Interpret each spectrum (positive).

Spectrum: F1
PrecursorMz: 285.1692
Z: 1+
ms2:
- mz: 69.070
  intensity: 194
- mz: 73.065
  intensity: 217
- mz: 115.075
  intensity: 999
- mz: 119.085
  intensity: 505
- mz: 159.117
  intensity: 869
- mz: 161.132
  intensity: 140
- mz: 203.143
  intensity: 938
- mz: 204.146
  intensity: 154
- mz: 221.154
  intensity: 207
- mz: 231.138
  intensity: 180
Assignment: Ion formula C15H25O5+; adduct and structure open. Estimated probability 0.99. It comes off at 2.5 min.
Fragment ions: 69.070 C5H9+ | 73.065 C4H9O+ | 115.075 C6H11O2+ | 119.085 C9H11+ | 159.117 C12H15+ | 161.132 C12H17+ | 203.143 C14H19O+ | 221.154 C14H21O2+ | 231.138 C15H19O2+

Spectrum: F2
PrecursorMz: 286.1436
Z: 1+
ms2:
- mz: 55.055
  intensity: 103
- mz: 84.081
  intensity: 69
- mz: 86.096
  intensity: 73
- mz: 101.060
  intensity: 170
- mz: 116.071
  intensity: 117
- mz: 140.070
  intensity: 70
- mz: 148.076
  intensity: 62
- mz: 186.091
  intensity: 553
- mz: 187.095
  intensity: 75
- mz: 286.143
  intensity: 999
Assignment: Ion formula C17H20NO3+; adduct and structure open. Estimated probability 0.99. It comes off at 1.8 min.
Fragment ions: 55.055 C4H7+ | 84.081 C5H10N+ | 86.096 C5H12N+ | 101.060 C5H9O2+ | 116.071 C5H10NO2+ | 140.070 C7H10NO2+ | 148.076 C9H10NO+ | 186.091 C12H12NO+ | 286.143 C17H20NO3+ precursor

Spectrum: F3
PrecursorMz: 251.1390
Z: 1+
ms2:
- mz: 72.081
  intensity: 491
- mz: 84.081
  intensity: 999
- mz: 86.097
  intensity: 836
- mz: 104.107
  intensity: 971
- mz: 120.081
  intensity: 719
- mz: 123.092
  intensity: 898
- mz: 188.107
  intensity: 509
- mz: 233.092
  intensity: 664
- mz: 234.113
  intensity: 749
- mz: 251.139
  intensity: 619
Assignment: C13H19N2O3+; most likely C13H18N2O3 as [M+H]+. No structure assigned. Estimated probability 0.78. It comes off at 1.4 min.
Fragment ions: 72.081 C4H10N+ | 84.081 C5H10N+ | 86.097 C5H12N+ | 104.107 C5H14NO+ | 120.081 C8H10N+ | 123.092 C7H11N2+ | 188.107 C12H14NO+ | 234.113 C13H16NO3+ | 251.139 C13H19N2O3+ precursor

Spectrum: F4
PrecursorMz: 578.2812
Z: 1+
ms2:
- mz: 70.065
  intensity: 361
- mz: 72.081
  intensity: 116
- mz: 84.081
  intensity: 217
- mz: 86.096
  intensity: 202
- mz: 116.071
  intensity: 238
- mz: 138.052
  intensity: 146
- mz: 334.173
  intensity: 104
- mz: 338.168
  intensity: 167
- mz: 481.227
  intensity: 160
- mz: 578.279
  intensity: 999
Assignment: C25H41N5NaO9+; most likely C25H41N5O9 as [M+Na]+. No structure assigned. Estimated probability 0.91. It comes off at 1.9 min.
Fragment ions: 70.065 C4H8N+ | 72.081 C4H10N+ | 84.081 C5H10N+ | 86.096 C5H12N+ | 116.071 C5H10NO2+ | 138.052 C5H9NNaO2+ | 578.279 C25H41N5NaO9+ precursor

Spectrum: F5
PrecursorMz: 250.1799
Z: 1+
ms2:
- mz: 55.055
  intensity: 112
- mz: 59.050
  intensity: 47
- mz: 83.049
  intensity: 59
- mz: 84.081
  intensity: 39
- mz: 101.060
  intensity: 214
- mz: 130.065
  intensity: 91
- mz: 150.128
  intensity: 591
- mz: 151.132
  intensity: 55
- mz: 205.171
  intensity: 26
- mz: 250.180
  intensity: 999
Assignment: Ion formula C15H24NO2+; adduct and structure open. Estimated probability 1.00. It comes off at 2.4 min.
Fragment ions: 55.055 C4H7+ | 59.050 C3H7O+ | 83.049 C5H7O+ | 84.081 C5H10N+ | 101.060 C5H9O2+ | 130.065 C9H8N+ | 150.128 C10H16N+ | 250.180 C15H24NO2+ precursor

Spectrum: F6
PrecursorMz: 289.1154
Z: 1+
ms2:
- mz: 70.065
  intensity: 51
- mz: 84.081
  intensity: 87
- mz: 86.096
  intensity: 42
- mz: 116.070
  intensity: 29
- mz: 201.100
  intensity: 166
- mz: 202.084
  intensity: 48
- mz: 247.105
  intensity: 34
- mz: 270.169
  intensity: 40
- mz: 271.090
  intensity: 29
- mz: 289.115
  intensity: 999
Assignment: C13H18N2NaO4+; most likely C13H18N2O4 as [M+Na]+. No structure assigned. Estimated probability 0.92. It comes off at 2.6 min.
Fragment ions: 70.065 C4H8N+ | 84.081 C5H10N+ | 86.096 C5H12N+ | 116.070 C5H10NO2+ | 201.100 C10H14N2NaO+ | 202.084 C10H13NNaO2+ | 247.105 C11H16N2NaO3+ | 289.115 C13H18N2NaO4+ precursor

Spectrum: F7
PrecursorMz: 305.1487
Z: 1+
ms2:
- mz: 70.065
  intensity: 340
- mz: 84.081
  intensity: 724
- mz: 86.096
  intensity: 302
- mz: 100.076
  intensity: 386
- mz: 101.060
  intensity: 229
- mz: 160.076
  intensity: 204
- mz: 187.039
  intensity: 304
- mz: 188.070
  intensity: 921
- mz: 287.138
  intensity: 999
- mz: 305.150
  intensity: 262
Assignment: Tentative composition C16H21N2O4+. Another ion of the same compound would help confirm this. Estimated probability 0.83. It comes off at 2.1 min.
Fragment ions: 70.065 C4H8N+ | 84.081 C5H10N+ | 86.096 C5H12N+ | 100.076 C5H10NO+ | 101.060 C5H9O2+ | 160.076 C10H10NO+ | 187.039 C11H7O3+ | 188.070 C11H10NO2+ | 287.138 C16H19N2O3+ | 305.150 C16H21N2O4+ precursor

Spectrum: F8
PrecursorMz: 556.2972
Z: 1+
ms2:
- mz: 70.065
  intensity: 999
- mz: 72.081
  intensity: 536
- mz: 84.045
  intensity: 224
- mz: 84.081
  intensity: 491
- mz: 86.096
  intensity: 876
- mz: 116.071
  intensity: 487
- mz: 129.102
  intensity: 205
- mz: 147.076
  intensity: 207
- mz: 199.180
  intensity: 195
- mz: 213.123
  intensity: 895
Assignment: C25H42N5O9+; most likely C25H41N5O9 as [M+H]+. No structure assigned. Estimated probability 0.90. It comes off at 2.1 min.
Fragment ions: 70.065 C4H8N+ | 72.081 C4H10N+ | 84.045 C4H6NO+ | 84.081 C5H10N+ | 86.096 C5H12N+ | 116.071 C5H10NO2+ | 129.102 C6H13N2O+ | 147.076 C5H11N2O3+ | 199.180 C11H23N2O+ | 213.123 C10H17N2O3+
Ranked candidates for C25H41N5O9 [M+H]+: CC(=O)NC(C(=O)NC(C(=O)NC(C(=O)N1CCCC1C(=O)N1CCCC1C(=O)O)C(C)C)C(C)O)C(C)O (in silico) (0.20) | not listed (0.80)

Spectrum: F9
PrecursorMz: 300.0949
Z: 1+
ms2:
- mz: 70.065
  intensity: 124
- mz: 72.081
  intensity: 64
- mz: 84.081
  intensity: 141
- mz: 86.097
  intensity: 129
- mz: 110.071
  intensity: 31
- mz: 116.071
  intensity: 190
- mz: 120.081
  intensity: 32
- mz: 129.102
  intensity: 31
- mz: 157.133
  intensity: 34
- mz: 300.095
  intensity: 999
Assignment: Ion formula C13H15N3NaO4+; adduct and structure open. Another ion of the same compound would help confirm this. Estimated probability 0.95. It comes off at 1.5 min.
Fragment ions: 70.065 C4H8N+ | 72.081 C4H10N+ | 84.081 C5H10N+ | 86.097 C5H12N+ | 110.071 C5H8N3+ | 116.071 C5H10NO2+ | 120.081 C8H10N+ | 300.095 C13H15N3NaO4+ precursor

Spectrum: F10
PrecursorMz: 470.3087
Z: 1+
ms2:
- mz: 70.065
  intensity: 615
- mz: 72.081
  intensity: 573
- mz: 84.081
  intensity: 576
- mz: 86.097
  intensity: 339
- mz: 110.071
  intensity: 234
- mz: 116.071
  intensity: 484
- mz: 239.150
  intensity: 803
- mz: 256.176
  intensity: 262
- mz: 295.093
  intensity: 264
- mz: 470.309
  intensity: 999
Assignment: C21H40N7O5+; most likely C21H39N7O5 as [M+H]+. No structure assigned. Class: Polypeptides. Estimated probability 0.95. It comes off at 1.6 min.
Fragment ions: 70.065 C4H8N+ | 72.081 C4H10N+ | 84.081 C5H10N+ | 86.097 C5H12N+ | 110.071 C5H8N3+ | 116.071 C5H10NO2+ | 239.150 C11H19N4O2+ | 256.176 C11H22N5O2+ | 470.309 C21H40N7O5+ precursor
Ranked candidates for C21H39N7O5 [M+H]+: CC(C)C(N)C(=O)NC(CCCNC(=N)N)C(=O)NC(C(=O)N1CCCC1C(=O)O)C(C)C (in silico) (0.15) | not listed (0.85)

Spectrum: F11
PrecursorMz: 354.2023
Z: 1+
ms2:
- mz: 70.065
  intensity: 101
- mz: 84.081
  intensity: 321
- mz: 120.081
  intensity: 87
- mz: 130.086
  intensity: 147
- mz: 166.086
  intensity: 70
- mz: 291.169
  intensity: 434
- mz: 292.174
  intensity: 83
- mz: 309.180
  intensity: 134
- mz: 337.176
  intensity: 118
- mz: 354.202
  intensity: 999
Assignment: Tentative composition C17H28N3O5+. Estimated probability 0.64. It comes off at 0.6 min.
Fragment ions: 70.065 C4H8N+ | 84.081 C5H10N+ | 120.081 C8H10N+ | 166.086 C9H12NO2+ | 291.169 C16H23N2O3+ | 309.180 C16H25N2O4+ | 337.176 C17H25N2O5+ | 354.202 C17H28N3O5+ precursor

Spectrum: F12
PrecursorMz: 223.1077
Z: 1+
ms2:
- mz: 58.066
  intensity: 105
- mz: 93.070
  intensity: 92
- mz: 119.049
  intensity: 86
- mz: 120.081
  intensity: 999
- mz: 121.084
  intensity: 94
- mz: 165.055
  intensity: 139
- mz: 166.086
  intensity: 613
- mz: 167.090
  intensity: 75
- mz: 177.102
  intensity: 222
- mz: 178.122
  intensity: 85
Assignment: C11H15N2O3+; most likely C11H14N2O3 as [M+H]+. No structure assigned. Estimated probability 0.77. It comes off at 0.9 min.
Fragment ions: 58.066 C3H8N+ | 93.070 C7H9+ | 119.049 C8H7O+ | 120.081 C8H10N+ | 165.055 C9H9O3+ | 166.086 C9H12NO2+ | 177.102 C10H13N2O+
Ranked candidates for C11H14N2O3 [M+H]+: Glycyl-phenylalanine, NCC(=O)NC(Cc1ccccc1)C(=O)O (0.11) | not listed (0.89)

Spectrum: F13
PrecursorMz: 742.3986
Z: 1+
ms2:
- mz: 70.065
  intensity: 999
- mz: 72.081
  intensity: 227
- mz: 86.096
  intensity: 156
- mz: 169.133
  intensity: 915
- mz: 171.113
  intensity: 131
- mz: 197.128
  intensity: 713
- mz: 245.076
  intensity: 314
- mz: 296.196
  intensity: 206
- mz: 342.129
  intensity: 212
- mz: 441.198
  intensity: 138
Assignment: C33H56N7O12+; most likely C33H55N7O12 as [M+H]+. No structure assigned. Estimated probability 0.99. It comes off at 2.6 min.
Fragment ions: 70.065 C4H8N+ | 72.081 C4H10N+ | 86.096 C5H12N+ | 169.133 C9H17N2O+ | 171.113 C8H15N2O2+ | 197.128 C10H17N2O2+ | 296.196 C15H26N3O3+

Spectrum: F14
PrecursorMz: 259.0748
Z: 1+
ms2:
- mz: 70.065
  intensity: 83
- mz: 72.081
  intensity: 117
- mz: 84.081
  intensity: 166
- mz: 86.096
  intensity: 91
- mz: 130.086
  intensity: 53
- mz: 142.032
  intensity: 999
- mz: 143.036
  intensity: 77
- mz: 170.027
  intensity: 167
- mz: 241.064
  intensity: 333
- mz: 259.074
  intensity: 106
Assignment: C10H15N2O4S+; most likely C10H14N2O4S as [M+H]+. No structure assigned. Estimated probability 0.92. It comes off at 1.3 min.
Fragment ions: 70.065 C4H8N+ | 72.081 C4H10N+ | 84.081 C5H10N+ | 86.096 C5H12N+ | 142.032 C6H8NOS+ | 170.027 C7H8NO2S+ | 241.064 C10H13N2O3S+ | 259.074 C10H15N2O4S+ precursor

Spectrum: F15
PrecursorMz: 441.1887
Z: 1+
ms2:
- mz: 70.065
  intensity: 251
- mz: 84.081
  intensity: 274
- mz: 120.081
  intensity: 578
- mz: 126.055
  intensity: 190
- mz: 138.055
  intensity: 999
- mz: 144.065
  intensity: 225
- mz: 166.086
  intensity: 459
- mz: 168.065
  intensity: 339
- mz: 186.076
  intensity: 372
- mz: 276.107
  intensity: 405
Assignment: C20H29N2O9+; most likely C20H28N2O9 as [M+H]+. No structure assigned. Estimated probability 0.95. It comes off at 0.5 min.
Fragment ions: 70.065 C4H8N+ | 84.081 C5H10N+ | 120.081 C8H10N+ | 126.055 C6H8NO2+ | 138.055 C7H8NO2+ | 144.065 C6H10NO3+ | 166.086 C9H12NO2+ | 168.065 C8H10NO3+ | 186.076 C8H12NO4+ | 276.107 C11H18NO7+

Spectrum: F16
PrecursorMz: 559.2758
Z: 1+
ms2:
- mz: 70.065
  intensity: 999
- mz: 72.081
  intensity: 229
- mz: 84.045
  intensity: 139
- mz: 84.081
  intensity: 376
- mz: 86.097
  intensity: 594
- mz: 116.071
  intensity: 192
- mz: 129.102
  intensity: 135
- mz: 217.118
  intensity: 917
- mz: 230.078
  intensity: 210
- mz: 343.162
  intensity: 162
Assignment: C23H39N6O10+; most likely C23H38N6O10 as [M+H]+. No structure assigned. Class: Polypeptides. Estimated probability 0.97. It comes off at 1.7 min.
Fragment ions: 70.065 C4H8N+ | 72.081 C4H10N+ | 84.045 C4H6NO+ | 84.081 C5H10N+ | 86.097 C5H12N+ | 116.071 C5H10NO2+ | 129.102 C6H13N2O+ | 230.078 C8H12N3O5+

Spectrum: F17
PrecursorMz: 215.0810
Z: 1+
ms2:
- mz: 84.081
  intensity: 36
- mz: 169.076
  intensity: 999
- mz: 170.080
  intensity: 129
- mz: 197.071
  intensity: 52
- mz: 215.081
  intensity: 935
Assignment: Ion formula C12H11N2O2+; adduct and structure open. Estimated probability 1.00. It comes off at 1.7 min.
Fragment ions: 169.076 C11H9N2+ | 197.071 C12H9N2O+ | 215.081 C12H11N2O2+ precursor

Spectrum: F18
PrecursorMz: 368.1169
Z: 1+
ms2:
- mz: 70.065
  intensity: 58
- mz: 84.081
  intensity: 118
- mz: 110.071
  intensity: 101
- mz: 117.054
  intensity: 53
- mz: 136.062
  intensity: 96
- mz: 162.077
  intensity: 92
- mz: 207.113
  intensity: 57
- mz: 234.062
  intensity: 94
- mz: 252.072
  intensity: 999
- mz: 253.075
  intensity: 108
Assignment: C14H18N5O7+; most likely C14H17N5O7 as [M+H]+. No structure assigned. Estimated probability 0.97. It comes off at 0.8 min.
Fragment ions: 70.065 C4H8N+ | 84.081 C5H10N+ | 110.071 C5H8N3+ | 117.054 C5H9O3+ | 136.062 C5H6N5+ | 162.077 C7H8N5+ | 207.113 C11H15N2O2+ | 252.072 C9H10N5O4+
Ranked candidates for C14H17N5O7 [M+H]+: O=C(O)CC(Nc1ncnc2c1ncn2C1CC(O)C(CO)O1)C(=O)O (in silico) (0.21) | not listed (0.79)

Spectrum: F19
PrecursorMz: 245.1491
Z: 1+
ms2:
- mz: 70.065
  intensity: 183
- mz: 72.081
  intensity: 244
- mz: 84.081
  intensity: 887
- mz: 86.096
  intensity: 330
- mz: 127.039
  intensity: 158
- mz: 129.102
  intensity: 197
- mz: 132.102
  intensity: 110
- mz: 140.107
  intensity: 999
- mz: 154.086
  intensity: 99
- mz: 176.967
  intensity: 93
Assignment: C11H21N2O4+; most likely C11H20N2O4 as [M+H]+. No structure assigned. Class: Carboxylic acids and derivatives. Estimated probability 0.96. It comes off at 0.9 min.
Fragment ions: 70.065 C4H8N+ | 72.081 C4H10N+ | 84.081 C5H10N+ | 86.096 C5H12N+ | 127.039 C6H7O3+ | 129.102 C6H13N2O+ | 132.102 C6H14NO2+ | 140.107 C8H14NO+ | 154.086 C8H12NO2+
Ranked candidates for C11H20N2O4 [M+H]+: 2-acetamido-6-(propanoylamino)hexanoic acid, CCC(=O)NCCCCC(NC(C)=O)C(=O)O (in silico) (0.15) | CCC(=O)NC(CCCCNC(C)=O)C(=O)O (in silico) (0.03) | not listed (0.82)

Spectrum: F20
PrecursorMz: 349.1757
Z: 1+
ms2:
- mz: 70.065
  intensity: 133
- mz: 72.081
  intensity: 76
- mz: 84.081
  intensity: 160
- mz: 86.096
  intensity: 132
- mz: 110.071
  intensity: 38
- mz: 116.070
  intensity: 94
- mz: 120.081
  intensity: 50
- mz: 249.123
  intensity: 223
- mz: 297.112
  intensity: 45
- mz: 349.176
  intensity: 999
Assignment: Ion formula C18H25N2O5+; adduct and structure open. Estimated probability 0.93. It comes off at 2.2 min.
Fragment ions: 70.065 C4H8N+ | 72.081 C4H10N+ | 84.081 C5H10N+ | 86.096 C5H12N+ | 116.070 C5H10NO2+ | 120.081 C8H10N+ | 249.123 C13H17N2O3+ | 349.176 C18H25N2O5+ precursor

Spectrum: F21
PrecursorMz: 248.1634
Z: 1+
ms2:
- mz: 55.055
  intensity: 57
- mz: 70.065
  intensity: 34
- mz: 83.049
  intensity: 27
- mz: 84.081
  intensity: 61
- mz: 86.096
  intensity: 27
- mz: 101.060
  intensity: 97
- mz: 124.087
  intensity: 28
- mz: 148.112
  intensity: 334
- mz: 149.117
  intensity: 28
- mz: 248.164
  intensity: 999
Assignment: Ion formula C15H22NO2+; adduct and structure open. Estimated probability 1.00. It comes off at 2.0 min.
Fragment ions: 55.055 C4H7+ | 70.065 C4H8N+ | 83.049 C5H7O+ | 84.081 C5H10N+ | 86.096 C5H12N+ | 101.060 C5H9O2+ | 148.112 C10H14N+ | 248.164 C15H22NO2+ precursor

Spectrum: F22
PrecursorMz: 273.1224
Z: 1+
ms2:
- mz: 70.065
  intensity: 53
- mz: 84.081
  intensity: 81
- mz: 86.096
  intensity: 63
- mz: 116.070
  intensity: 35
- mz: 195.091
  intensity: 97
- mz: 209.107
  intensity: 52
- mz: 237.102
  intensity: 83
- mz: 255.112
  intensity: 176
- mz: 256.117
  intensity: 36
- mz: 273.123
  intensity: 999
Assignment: C15H17N2O3+; most likely C15H16N2O3 as [M+H]+. No structure assigned. Estimated probability 0.97. It comes off at 1.9 min.
Fragment ions: 70.065 C4H8N+ | 84.081 C5H10N+ | 86.096 C5H12N+ | 116.070 C5H10NO2+ | 195.091 C13H11N2+ | 209.107 C14H13N2+ | 237.102 C15H13N2O+ | 255.112 C15H15N2O2+ | 273.123 C15H17N2O3+ precursor

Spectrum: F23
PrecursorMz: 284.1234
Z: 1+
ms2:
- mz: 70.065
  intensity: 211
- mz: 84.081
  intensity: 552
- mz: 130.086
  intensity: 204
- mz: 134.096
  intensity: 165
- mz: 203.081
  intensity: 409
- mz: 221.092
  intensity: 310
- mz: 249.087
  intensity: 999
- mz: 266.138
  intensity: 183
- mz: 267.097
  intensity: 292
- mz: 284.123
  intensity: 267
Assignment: Ion formula C12H18N3O5+; adduct and structure open. Estimated probability 0.95. It comes off at 0.8 min.
Fragment ions: 70.065 C4H8N+ | 84.081 C5H10N+ | 134.096 C9H12N+ | 203.081 C11H11N2O2+ | 221.092 C11H13N2O3+ | 249.087 C12H13N2O4+ | 267.097 C12H15N2O5+ | 284.123 C12H18N3O5+ precursor

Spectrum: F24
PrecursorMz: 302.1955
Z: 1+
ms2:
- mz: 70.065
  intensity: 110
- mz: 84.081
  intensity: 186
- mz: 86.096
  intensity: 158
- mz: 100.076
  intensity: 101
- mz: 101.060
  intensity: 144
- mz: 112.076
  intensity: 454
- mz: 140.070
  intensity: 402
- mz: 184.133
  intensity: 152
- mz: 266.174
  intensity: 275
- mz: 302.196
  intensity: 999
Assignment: C15H28NO5+; most likely C15H27NO5 as [M+H]+. No structure assigned. Estimated probability 0.88. It comes off at 2.2 min.
Fragment ions: 70.065 C4H8N+ | 84.081 C5H10N+ | 86.096 C5H12N+ | 100.076 C5H10NO+ | 101.060 C5H9O2+ | 112.076 C6H10NO+ | 140.070 C7H10NO2+ | 184.133 C10H18NO2+ | 266.174 C15H24NO3+ | 302.196 C15H28NO5+ precursor

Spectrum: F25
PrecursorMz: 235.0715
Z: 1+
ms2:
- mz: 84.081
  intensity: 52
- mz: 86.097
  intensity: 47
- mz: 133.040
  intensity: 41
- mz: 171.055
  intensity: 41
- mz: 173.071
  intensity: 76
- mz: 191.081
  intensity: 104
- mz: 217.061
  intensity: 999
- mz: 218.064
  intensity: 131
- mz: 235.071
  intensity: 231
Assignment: C11H11N2O4+; most likely C11H10N2O4 as [M+H]+. No structure assigned. Estimated probability 0.79. It comes off at 2.1 min.
Fragment ions: 133.040 C7H5N2O+ | 171.055 C10H7N2O+ | 173.071 C10H9N2O+ | 191.081 C10H11N2O2+ | 217.061 C11H9N2O3+ | 235.071 C11H11N2O4+ precursor

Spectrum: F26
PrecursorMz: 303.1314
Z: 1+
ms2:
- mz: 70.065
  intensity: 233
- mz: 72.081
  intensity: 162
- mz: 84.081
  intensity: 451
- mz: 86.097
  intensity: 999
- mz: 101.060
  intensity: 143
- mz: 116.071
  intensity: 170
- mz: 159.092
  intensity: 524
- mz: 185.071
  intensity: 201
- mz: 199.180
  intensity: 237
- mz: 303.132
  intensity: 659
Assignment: Ion formula C14H20N2NaO4+; adduct and structure open. Another ion of the same compound would help confirm this. Estimated probability 0.91. It comes off at 1.4 min.
Fragment ions: 70.065 C4H8N+ | 72.081 C4H10N+ | 84.081 C5H10N+ | 86.097 C5H12N+ | 101.060 C5H9O2+ | 116.071 C5H10NO2+ | 159.092 C10H11N2+ | 185.071 C11H9N2O+ | 303.132 C14H20N2NaO4+ precursor

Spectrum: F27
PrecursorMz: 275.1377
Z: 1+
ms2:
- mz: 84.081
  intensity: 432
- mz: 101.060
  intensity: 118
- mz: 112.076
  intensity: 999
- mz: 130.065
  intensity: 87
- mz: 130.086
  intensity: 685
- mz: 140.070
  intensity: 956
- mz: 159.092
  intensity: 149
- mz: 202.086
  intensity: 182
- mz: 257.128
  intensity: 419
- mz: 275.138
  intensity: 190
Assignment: C15H19N2O3+; most likely C15H18N2O3 as [M+H]+. No structure assigned. Estimated probability 0.94. It comes off at 2.0 min.
Fragment ions: 84.081 C5H10N+ | 101.060 C5H9O2+ | 112.076 C6H10NO+ | 130.065 C9H8N+ | 140.070 C7H10NO2+ | 159.092 C10H11N2+ | 202.086 C12H12NO2+ | 257.128 C15H17N2O2+ | 275.138 C15H19N2O3+ precursor
Ranked candidates for C15H18N2O3 [M+H]+: O=C(O)CCCCNCC(=O)c1c[nH]c2ccccc12 (in silico) (0.10) | not listed (0.90)

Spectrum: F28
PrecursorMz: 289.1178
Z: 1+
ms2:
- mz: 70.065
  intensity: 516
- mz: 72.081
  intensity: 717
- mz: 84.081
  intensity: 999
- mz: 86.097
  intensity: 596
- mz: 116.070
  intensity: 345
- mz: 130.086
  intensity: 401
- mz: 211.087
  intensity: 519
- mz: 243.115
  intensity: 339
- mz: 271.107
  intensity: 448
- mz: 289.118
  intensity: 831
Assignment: Ion formula C15H17N2O4+; adduct and structure open. Estimated probability 0.99. It comes off at 1.3 min.
Fragment ions: 70.065 C4H8N+ | 72.081 C4H10N+ | 84.081 C5H10N+ | 86.097 C5H12N+ | 116.070 C5H10NO2+ | 211.087 C13H11N2O+ | 271.107 C15H15N2O3+ | 289.118 C15H17N2O4+ precursor

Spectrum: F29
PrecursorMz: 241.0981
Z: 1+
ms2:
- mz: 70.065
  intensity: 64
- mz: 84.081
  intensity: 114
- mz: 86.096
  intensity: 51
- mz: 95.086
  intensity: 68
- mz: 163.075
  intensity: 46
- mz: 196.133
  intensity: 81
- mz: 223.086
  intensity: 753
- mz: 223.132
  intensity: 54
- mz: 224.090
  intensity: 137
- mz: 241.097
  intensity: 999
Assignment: C14H13N2O2+; most likely C14H12N2O2 as [M+H]+. No structure assigned. Estimated probability 0.96. It comes off at 2.2 min.
Fragment ions: 70.065 C4H8N+ | 163.075 C10H11O2+ | 223.086 C14H11N2O+ | 241.097 C14H13N2O2+ precursor

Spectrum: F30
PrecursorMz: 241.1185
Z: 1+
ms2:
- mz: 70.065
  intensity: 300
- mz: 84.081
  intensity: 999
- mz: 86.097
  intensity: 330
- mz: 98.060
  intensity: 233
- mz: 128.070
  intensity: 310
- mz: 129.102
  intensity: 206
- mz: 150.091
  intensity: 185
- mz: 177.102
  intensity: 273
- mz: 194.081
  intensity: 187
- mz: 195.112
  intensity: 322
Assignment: C11H17N2O4+; most likely C11H16N2O4 as [M+H]+. No structure assigned. Class: Carboxylic acids and derivatives. Estimated probability 0.88. It comes off at 0.9 min.
Fragment ions: 70.065 C4H8N+ | 84.081 C5H10N+ | 86.097 C5H12N+ | 98.060 C5H8NO+ | 128.070 C6H10NO2+ | 129.102 C6H13N2O+ | 150.091 C9H12NO+ | 177.102 C10H13N2O+ | 194.081 C10H12NO3+ | 195.112 C10H15N2O2+

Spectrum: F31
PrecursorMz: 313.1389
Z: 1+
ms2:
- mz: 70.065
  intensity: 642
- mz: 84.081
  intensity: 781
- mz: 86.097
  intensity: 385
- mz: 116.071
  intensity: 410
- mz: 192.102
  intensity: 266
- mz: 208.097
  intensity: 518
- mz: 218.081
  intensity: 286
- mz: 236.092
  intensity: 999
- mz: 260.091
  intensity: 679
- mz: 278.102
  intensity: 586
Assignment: Ion formula C14H21N2O6+; adduct and structure open. Estimated probability 0.93. It comes off at 1.6 min.
Fragment ions: 70.065 C4H8N+ | 84.081 C5H10N+ | 86.097 C5H12N+ | 116.071 C5H10NO2+ | 192.102 C11H14NO2+ | 208.097 C11H14NO3+ | 218.081 C12H12NO3+ | 236.092 C12H14NO4+ | 260.091 C14H14NO4+ | 278.102 C14H16NO5+

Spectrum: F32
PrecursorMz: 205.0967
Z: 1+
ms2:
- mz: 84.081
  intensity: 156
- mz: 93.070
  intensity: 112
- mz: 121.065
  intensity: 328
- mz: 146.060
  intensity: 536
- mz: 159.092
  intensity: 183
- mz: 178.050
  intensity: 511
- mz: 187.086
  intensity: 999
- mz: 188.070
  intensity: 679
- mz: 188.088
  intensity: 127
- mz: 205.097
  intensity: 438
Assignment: Ion formula C11H13N2O2+; adduct and structure open. Estimated probability 1.00. It comes off at 1.5 min.
Fragment ions: 84.081 C5H10N+ | 93.070 C7H9+ | 121.065 C8H9O+ | 146.060 C9H8NO+ | 159.092 C10H11N2+ | 187.086 C11H11N2O+ | 188.070 C11H10NO2+ | 205.097 C11H13N2O2+ precursor

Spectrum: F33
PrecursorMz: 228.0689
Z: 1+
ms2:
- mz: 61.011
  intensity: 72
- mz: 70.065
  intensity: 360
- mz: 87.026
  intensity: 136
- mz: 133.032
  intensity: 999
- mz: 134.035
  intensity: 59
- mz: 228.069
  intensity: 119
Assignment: Tentative composition C10H14NO3S+. Estimated probability 0.70. It comes off at 0.7 min.
Fragment ions: 61.011 C2H5S+ | 70.065 C4H8N+ | 87.026 C4H7S+ | 133.032 C5H9O2S+ | 228.069 C10H14NO3S+ precursor
Ranked candidates for C10H14NO3S [M]+: CSCCC(C(=O)O)[n+]1cccc(O)c1 (in silico) (0.17) | not listed (0.83)

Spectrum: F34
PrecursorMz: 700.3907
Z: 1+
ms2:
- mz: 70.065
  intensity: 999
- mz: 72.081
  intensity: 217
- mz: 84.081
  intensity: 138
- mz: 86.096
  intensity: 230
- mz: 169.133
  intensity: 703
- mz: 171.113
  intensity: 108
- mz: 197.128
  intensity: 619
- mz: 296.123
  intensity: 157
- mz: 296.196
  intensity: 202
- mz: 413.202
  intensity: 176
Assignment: C31H54N7O11+; most likely C31H53N7O11 as [M+H]+. No structure assigned. Class: Polypeptides. Estimated probability 0.94. It comes off at 2.3 min.
Fragment ions: 70.065 C4H8N+ | 72.081 C4H10N+ | 84.081 C5H10N+ | 86.096 C5H12N+ | 169.133 C9H17N2O+ | 171.113 C8H15N2O2+ | 197.128 C10H17N2O2+ | 296.196 C15H26N3O3+

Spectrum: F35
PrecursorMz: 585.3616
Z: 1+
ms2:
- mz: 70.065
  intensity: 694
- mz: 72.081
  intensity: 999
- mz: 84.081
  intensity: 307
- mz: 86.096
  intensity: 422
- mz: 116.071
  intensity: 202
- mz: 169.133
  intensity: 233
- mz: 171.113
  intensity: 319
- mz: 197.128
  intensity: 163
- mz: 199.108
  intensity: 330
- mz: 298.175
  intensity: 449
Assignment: C27H49N6O8+; most likely C27H48N6O8 as [M+H]+. No structure assigned. Estimated probability 0.91. It comes off at 2.3 min.
Fragment ions: 70.065 C4H8N+ | 72.081 C4H10N+ | 84.081 C5H10N+ | 86.096 C5H12N+ | 116.071 C5H10NO2+ | 169.133 C9H17N2O+ | 171.113 C8H15N2O2+ | 197.128 C10H17N2O2+ | 199.108 C9H15N2O3+ | 298.175 C14H24N3O4+
Ranked candidates for C27H48N6O8 [M+H]+: CC(NC(=O)C(NC(=O)C(NC(=O)C1CCCN1C(=O)C(N)C(C)O)C(C)C)C(C)C)C(=O)NC(C(=O)O)C(C)C (in silico) (0.16) | not listed (0.84)

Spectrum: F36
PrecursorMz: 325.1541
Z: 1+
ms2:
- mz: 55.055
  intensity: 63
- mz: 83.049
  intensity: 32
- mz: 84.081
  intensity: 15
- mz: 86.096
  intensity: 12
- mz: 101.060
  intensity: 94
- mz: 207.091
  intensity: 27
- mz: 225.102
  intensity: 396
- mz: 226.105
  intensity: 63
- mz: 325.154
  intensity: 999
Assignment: Best formula C19H20N2O3 as [M+H]+; not identified further. It comes off at 2.2 min.
Fragment ions: 55.055 C4H7+ | 83.049 C5H7O+ | 101.060 C5H9O2+ | 207.091 C14H11N2+ | 225.102 C14H13N2O+ | 325.154 C19H21N2O3+ precursor

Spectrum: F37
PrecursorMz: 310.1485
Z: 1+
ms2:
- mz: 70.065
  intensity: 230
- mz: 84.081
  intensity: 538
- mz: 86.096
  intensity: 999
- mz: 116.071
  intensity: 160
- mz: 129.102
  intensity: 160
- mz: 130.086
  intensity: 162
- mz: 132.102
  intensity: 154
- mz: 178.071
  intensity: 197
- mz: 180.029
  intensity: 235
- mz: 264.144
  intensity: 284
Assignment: Ion C12H24NO8+; neutral C12H23NO8, RDBE 2; structure open. It comes off at 1.3 min.
Fragment ions: 70.065 C4H8N+ | 84.081 C5H10N+ | 86.096 C5H12N+ | 116.071 C5H10NO2+ | 132.102 C6H14NO2+ | 178.071 C6H12NO5+ | 264.144 C11H22NO6+

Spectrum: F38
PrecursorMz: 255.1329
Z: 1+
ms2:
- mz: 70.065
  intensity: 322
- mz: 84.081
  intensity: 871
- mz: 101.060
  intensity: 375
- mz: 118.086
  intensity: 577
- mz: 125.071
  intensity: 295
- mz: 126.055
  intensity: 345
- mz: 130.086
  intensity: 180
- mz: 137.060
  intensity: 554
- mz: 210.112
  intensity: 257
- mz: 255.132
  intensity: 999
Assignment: Tentative composition C12H19N2O4+. Estimated probability 0.77. It comes off at 0.6 min.
Fragment ions: 70.065 C4H8N+ | 84.081 C5H10N+ | 101.060 C5H9O2+ | 118.086 C5H12NO2+ | 125.071 C6H9N2O+ | 126.055 C6H8NO2+ | 137.060 C8H9O2+ | 210.112 C11H16NO3+ | 255.132 C12H19N2O4+ precursor

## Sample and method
Source: Mus musculus
Instrument: Q Exactive
Study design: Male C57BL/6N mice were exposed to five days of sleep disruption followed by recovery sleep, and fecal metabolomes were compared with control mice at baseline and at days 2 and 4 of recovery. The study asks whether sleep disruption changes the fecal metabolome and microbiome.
Run details: method: C18 UHPLC, Q Exactive, positive mode; material: feces; strain: C57BL/6N
Project: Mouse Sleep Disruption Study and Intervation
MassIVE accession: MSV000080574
